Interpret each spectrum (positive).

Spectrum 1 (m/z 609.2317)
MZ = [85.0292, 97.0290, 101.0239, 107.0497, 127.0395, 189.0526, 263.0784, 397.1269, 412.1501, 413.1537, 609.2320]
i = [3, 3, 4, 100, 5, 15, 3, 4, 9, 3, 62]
annotation = ["", "", "", "C7H7O+", "C6H7O3+", "C9H10NaO3+", "", "C20H22NaO7+", "", "", "C31H38NaO11+ (precursor)"]
Annotation?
Ion C31H38NaO11+, likely [M+Na]+ of C31H38O11; structure open. Eluted at 12.9 min.

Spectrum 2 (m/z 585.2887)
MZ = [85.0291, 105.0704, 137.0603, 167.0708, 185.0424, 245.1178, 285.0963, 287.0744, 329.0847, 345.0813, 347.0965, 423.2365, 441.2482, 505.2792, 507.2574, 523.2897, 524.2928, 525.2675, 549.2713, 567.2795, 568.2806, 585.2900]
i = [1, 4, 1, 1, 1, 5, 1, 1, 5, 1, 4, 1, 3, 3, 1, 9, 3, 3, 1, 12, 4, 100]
annotation = ["C4H5O2+", "C8H9+", "C8H9O2+", "C9H11O3+", "C6H10NaO5+", "C15H17O3+", "C11H18NaO7+", "C10H16NaO8+", "", "C12H18NaO10+", "C12H20NaO10+", "C21H36NaO7+", "C21H38NaO8+", "C26H42NaO8+ (CH4O4 lost)", "", "C26H44NaO9+ (CH2O3 lost)", "", "", "", "C27H44NaO11+ (H2O lost)", "", "C27H46NaO12+ (precursor)"]
Best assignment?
Ion C27H46NaO12+, likely [M+Na]+ of C27H46O12; structure open. Eluted at 12.9 min.

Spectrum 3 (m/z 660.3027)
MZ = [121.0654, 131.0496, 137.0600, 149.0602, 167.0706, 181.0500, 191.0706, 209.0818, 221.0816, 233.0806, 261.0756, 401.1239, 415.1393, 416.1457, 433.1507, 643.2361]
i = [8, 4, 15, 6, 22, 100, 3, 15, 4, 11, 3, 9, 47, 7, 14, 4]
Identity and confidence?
Unknown. Eluted at 13.0 min.

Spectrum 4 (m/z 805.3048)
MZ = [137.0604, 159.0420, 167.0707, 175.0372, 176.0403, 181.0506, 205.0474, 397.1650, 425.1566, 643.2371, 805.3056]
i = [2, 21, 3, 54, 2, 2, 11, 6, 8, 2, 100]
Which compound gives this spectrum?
Not annotated. Eluted at 12.9 min.

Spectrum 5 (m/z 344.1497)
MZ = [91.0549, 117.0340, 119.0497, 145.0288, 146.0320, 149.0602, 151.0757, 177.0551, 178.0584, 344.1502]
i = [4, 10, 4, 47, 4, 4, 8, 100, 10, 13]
annotation = ["", "C8H5O+", "C8H7O+", "C9H5O2+", "", "C9H9O2+", "C9H11O2+", "C10H9O3+", "", "C19H22NO5+ (precursor)"]
Annotation?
Level 2: n-feruloyl-3-methoxytyramine | C19H21NO5 | [M+H]+ | COc1cc(C=CC(O)=NCCc2ccc(O)c(OC)c2)ccc1O. (Phenylpropanoids and polyketides / Cinnamic acids and derivatives). Eluted at 12.9 min.

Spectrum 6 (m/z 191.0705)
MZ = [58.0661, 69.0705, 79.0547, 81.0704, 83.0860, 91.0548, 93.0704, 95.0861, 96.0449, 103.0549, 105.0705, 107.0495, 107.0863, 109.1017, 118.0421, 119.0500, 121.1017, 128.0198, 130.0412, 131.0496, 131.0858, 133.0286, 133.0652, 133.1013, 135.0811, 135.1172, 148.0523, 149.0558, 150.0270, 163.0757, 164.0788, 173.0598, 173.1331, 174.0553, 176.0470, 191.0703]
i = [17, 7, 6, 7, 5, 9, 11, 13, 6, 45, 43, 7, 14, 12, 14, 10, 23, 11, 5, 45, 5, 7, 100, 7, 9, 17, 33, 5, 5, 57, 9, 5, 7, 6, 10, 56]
annotation = ["", "", "C6H7+", "", "", "C7H7+", "C7H9+ (C4H2O3 lost)", "", "", "C8H7+ (C3H4O3 lost)", "C8H9+ (C3H2O3 lost)", "C7H7O+ (C4H4O2 lost)", "C8H11+ (C3O3 lost)", "", "C8H6O+•", "C8H7O+ (C3H4O2 lost)", "", "", "", "C9H7O+ (C2H4O2 lost)", "", "C8H5O2+ (C3H6O lost)", "C9H9O+ (C2H2O2 lost)", "", "C9H11O+ (C2O2 lost)", "", "C9H8O2+•", "", "", "C10H11O2+ (CO lost)", "", "C11H9O2+ (H2O lost)", "", "", "", "C11H11O3+ (precursor)"]
Identity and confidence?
The ion is C11H11O3+. Eluted at 12.9 min.

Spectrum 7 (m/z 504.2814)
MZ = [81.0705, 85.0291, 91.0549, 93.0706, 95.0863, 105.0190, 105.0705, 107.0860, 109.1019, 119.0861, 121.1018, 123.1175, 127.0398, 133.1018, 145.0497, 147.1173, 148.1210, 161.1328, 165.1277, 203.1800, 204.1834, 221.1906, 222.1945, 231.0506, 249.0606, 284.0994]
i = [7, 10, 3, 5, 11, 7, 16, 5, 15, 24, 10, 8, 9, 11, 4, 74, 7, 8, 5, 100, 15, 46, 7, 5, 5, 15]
annotation = ["C6H9+", "C4H5O2+", "", "C7H9+", "C7H11+", "C3H5O4+", "C8H9+", "C8H11+", "C8H13+", "C9H11+", "C9H13+", "C9H15+", "C6H7O3+", "C10H13+", "C6H9O4+", "C11H15+", "", "C12H17+", "C11H17O+", "C15H23+", "", "C15H25O+", "", "C9H11O7+", "", "C9H18NO9+"]
Annotation?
Ion C24H42NO10+, likely [M+NH4]+ of C24H38O10; structure open. Likely class: Prenol lipids. Eluted at 13.0 min.

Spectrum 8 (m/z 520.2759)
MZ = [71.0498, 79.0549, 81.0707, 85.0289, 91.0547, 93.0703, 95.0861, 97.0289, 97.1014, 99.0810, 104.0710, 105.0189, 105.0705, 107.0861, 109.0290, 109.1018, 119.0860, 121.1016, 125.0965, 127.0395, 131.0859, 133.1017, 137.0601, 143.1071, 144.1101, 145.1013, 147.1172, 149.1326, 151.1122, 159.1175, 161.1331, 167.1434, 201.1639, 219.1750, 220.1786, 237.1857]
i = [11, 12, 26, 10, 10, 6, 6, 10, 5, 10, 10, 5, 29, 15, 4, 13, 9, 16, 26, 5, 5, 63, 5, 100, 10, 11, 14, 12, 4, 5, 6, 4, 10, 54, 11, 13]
annotation = ["C4H7O+", "C6H7+", "C6H9+", "C4H5O2+", "C7H7+", "C7H9+", "C7H11+", "C5H5O2+", "C7H13+", "C6H11O+", "", "C3H5O4+", "C8H9+", "C8H11+", "C6H5O2+", "C8H13+", "C9H11+", "C9H13+", "C8H13O+", "C6H7O3+", "C10H11+", "C10H13+", "C8H9O2+", "C8H15O2+", "", "C11H13+", "C11H15+", "C11H17+", "C10H15O+", "C12H15+", "C12H17+", "C11H19O+", "C15H21+", "C15H23O+", "", "C15H25O2+"]
What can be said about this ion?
Ion C24H42NO11+, likely [M+NH4]+ of C24H38O11; structure open. Eluted at 12.9 min.

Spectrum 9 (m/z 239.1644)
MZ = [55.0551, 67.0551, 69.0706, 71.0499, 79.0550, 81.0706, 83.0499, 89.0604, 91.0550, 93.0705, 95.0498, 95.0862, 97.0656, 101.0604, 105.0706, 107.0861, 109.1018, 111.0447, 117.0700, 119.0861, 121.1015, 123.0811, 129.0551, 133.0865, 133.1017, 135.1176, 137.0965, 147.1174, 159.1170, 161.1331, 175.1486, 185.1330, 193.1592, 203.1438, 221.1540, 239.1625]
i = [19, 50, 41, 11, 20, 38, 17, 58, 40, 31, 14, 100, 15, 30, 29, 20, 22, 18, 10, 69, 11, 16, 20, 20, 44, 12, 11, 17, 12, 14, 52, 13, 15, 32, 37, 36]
annotation = ["C4H7+", "C5H7+", "C5H9+", "C4H7O+", "C6H7+", "C6H9+", "C5H7O+", "", "C7H7+", "C7H9+", "C6H7O+", "C7H11+", "C6H9O+", "", "C8H9+", "C8H11+", "C8H13+", "", "C9H9+", "C9H11+", "C9H13+", "C8H11O+", "", "", "C10H13+", "C10H15+", "C9H13O+", "C11H15+ (C3H8O3 lost)", "C12H15+ (C2H8O3 lost)", "C12H17+ (C2H6O3 lost)", "C13H19+ (CH2O2 + H2O lost)", "C14H17+ (3 H2O lost)", "C13H21O+ (CH2O2 lost)", "C14H19O+ (2 H2O lost)", "C14H21O2+ (H2O lost)", ""]
Annotation?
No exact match. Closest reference: FA 18:2;O3 ([M+H-2H2O]+ 293.2111), shifted by -54.0470 (-C4H6). Ion formula C14H23O3+. Treat the relationship as a lead only. Eluted at 12.9 min.

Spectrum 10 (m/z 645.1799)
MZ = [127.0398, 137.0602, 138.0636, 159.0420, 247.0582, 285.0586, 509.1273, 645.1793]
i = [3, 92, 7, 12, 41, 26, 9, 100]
annotation = ["", "C8H9O2+", "", "C8H8NaO2+", "C11H12NaO5+", "", "", "C29H34NaO15+ (precursor)"]
What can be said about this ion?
Ion C29H34NaO15+, likely [M+Na]+ of C29H34O15; structure open. Eluted at 12.8 min.

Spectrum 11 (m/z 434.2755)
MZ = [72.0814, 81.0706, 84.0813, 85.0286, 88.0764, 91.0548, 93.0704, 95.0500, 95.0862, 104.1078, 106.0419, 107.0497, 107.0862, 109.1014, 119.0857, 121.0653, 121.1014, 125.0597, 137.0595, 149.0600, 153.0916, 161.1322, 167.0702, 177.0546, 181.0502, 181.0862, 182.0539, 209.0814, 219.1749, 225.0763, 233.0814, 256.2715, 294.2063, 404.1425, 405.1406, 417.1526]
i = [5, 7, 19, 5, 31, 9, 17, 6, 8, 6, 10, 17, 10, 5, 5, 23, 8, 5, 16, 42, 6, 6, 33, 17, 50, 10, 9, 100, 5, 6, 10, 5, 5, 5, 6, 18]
annotation = ["C4H10N+", "C6H9+", "C5H10N+", "C4H5O2+", "C4H10NO+", "C7H7+", "C7H9+", "C6H7O+", "C7H11+", "C5H14NO+", "C7H6O+•", "C7H7O+", "C8H11+", "C8H13+", "C9H11+", "C8H9O+", "C9H13+", "C7H9O2+", "C8H9O2+", "C9H9O2+", "C9H13O2+", "", "", "", "C9H9O4+", "C10H13O3+", "", "C11H13O4+", "C15H23O+", "C11H13O5+", "C13H13O4+", "", "", "", "", ""]
What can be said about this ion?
The ion is C21H40NO8+. This ion alone may not settle the call. Eluted at 13.0 min.

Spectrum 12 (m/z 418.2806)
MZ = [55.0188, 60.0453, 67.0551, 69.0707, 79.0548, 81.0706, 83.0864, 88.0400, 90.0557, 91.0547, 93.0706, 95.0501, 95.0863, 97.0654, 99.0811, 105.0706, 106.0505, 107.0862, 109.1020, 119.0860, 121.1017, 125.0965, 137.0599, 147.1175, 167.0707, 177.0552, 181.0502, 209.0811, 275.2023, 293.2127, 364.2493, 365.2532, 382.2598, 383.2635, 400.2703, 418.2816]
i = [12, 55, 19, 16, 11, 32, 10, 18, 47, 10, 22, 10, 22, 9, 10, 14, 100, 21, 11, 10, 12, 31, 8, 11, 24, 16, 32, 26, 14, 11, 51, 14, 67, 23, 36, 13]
annotation = ["C3H3O+", "C2H6NO+", "C5H7+", "C5H9+", "C6H7+", "C6H9+", "C6H11+", "C3H6NO2+", "C3H8NO2+", "C7H7+", "C7H9+", "C6H7O+", "C7H11+", "C6H9O+", "C6H11O+", "C8H9+", "C3H8NO3+", "C8H11+", "C8H13+", "C9H11+", "C9H13+", "C8H13O+", "C8H9O2+", "C11H15+", "C9H11O3+", "C10H9O3+", "C9H9O4+", "C11H13O4+", "C18H27O2+", "C18H29O3+", "C21H34NO4+ (3 H2O lost)", "", "C21H36NO5+ (2 H2O lost)", "", "C21H38NO6+ (H2O lost)", "C21H40NO7+ (precursor)"]
Identity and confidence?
Ion C21H40NO7+, likely [M+H]+ of C21H39NO7; structure open. Likely class: Carboxylic acids and derivatives. Eluted at 13.0 min.

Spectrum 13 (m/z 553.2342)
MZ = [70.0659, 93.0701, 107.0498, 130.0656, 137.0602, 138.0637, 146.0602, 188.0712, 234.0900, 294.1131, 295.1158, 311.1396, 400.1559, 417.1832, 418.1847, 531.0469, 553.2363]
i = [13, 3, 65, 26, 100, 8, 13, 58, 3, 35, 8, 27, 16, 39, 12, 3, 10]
annotation = ["C4H8N+", "", "C7H7O+", "C9H8N+", "C8H9O2+", "", "C9H8NO+", "C11H10NO2+", "", "C18H16NO3+", "", "", "C25H22NO4+", "C25H25N2O4+", "", "", "C33H33N2O6+ (precursor)"]
Identity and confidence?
Ion C33H33N2O6+, likely [M+H]+ of C33H32N2O6; structure open. Eluted at 12.8 min.

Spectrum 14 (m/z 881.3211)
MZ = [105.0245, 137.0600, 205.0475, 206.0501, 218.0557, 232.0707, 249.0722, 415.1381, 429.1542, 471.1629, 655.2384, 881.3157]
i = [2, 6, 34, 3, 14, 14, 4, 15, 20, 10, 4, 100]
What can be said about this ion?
No annotation. Eluted at 12.9 min.

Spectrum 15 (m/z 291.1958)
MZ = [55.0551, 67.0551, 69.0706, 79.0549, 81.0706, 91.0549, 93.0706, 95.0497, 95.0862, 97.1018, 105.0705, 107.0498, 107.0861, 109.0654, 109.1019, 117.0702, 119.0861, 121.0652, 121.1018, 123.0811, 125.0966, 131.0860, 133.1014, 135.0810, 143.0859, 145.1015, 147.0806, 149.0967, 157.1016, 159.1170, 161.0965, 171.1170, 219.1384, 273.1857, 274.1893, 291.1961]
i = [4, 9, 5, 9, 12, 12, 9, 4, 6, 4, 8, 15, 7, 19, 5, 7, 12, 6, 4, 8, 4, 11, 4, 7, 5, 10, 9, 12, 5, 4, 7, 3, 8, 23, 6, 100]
annotation = ["C4H7+", "C5H7+", "C5H9+", "C6H7+", "C6H9+", "C7H7+", "C7H9+", "C6H7O+", "C7H11+", "C7H13+", "C8H9+", "C7H7O+", "C8H11+", "C7H9O+", "C8H13+", "C9H9+", "C9H11+", "C8H9O+", "C9H13+", "C8H11O+", "C8H13O+", "C10H11+", "C10H13+", "C9H11O+", "C11H11+", "C11H13+", "C10H11O+", "C10H13O+", "C12H13+", "C12H15+", "C11H13O+", "C13H15+", "", "C18H25O2+ (H2O lost)", "", "C18H27O3+ (precursor)"]
Best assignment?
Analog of FA 18:4;O; mass difference -2.0157, -H2. Likely C18H26O3, observed as [M+H]+. Most simply two fewer hydrogens (one more ring or double bond), position undetermined. The formula is firmer than the structure. Eluted at 12.9 min.

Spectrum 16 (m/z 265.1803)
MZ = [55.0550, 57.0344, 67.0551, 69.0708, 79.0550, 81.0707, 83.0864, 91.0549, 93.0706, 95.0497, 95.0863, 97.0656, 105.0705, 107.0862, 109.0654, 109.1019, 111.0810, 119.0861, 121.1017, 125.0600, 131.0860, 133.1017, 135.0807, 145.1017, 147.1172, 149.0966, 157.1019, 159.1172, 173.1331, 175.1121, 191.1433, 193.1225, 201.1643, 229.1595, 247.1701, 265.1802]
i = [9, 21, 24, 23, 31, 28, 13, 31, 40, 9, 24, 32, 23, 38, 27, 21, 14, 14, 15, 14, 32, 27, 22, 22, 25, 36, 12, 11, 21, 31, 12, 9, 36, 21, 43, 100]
annotation = ["C4H7+", "", "C5H7+", "C5H9+", "C6H7+", "C6H9+", "C6H11+", "C7H7+", "C7H9+", "C6H7O+", "C7H11+", "C6H9O+", "C8H9+", "C8H11+", "C7H9O+", "C8H13+", "C7H11O+", "C9H11+", "C9H13+", "", "C10H11+", "C10H13+", "C9H11O+", "C11H13+", "C11H15+", "C10H13O+", "", "C12H15+", "C13H17+ (C3H8O3 lost)", "", "", "", "C15H21+ (CH2O2 + H2O lost)", "C16H21O+ (2 H2O lost)", "C16H23O2+ (H2O lost)", "C16H25O3+ (precursor)"]
What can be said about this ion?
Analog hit: FA 18:4;O | [M+H]+ | delta -28.0313 | -C2H4. So [M+H]+ of C16H24O3. The link is tentative. Eluted at 12.8 min.

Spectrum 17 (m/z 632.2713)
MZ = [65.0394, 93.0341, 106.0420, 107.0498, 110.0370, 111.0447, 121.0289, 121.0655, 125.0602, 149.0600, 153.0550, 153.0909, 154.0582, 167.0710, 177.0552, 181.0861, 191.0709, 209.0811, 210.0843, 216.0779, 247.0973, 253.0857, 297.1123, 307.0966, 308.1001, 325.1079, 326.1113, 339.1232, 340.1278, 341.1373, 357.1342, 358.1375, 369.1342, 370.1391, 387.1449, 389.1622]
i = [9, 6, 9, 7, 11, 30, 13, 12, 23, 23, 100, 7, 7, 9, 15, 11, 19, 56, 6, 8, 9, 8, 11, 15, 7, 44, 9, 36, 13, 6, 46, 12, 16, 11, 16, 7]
annotation = ["C5H5+", "C6H5O+", "", "C7H7O+", "C6H6O2+•", "C6H7O2+", "C7H5O2+", "C8H9O+", "C7H9O2+", "C9H9O2+", "C8H9O3+", "", "", "C9H11O3+", "C10H9O3+", "C10H13O3+", "C11H11O3+", "C11H13O4+", "", "", "C14H15O4+", "", "", "", "", "C19H17O5+", "", "", "", "", "C20H21O6+", "", "C21H21O6+", "", "C21H23O7+", "C21H25O7+"]
What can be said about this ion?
Ion C32H42NO12+, likely [M+NH4]+ of C32H38O12; structure open. Eluted at 12.9 min.
Candidates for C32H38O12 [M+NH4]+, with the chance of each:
buddlenol C, COc1cc(C(O)C(CO)Oc2c(OC)cc(C3OCC4C(c5cc(OC)c(O)c(OC)c5)OCC34)cc2OC)ccc1O, p=0.10
not listed, p=0.90

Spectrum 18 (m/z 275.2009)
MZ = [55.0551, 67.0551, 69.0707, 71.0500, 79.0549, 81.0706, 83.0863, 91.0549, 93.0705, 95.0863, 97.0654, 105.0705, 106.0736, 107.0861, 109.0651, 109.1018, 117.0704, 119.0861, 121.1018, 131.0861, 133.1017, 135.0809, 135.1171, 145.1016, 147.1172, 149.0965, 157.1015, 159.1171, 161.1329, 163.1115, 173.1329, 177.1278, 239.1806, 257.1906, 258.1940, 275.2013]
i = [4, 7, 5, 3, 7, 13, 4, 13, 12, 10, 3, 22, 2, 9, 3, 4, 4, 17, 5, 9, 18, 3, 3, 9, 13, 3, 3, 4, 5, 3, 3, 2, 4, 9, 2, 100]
annotation = ["C4H7+", "C5H7+", "C5H9+", "C4H7O+", "C6H7+", "C6H9+", "C6H11+", "C7H7+", "C7H9+", "C7H11+", "C6H9O+", "C8H9+", "", "C8H11+", "C7H9O+", "C8H13+", "C9H9+", "C9H11+", "C9H13+", "C10H11+", "C10H13+", "C9H11O+", "C10H15+", "C11H13+", "C11H15+", "C10H13O+", "C12H13+", "C12H15+", "C12H17+", "", "C13H17+", "C12H17O+ (C6H10O lost)", "C18H23+ (2 H2O lost)", "C18H25O+ (H2O lost)", "", "C18H27O2+ (precursor)"]
Annotation?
The ion is C18H27O2+. Likely class: Fatty Acyls. Eluted at 12.9 min.

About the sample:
Sample origin: Cyrtopodium glutiniferum
Instrument: Q Exactive Plus
Preparation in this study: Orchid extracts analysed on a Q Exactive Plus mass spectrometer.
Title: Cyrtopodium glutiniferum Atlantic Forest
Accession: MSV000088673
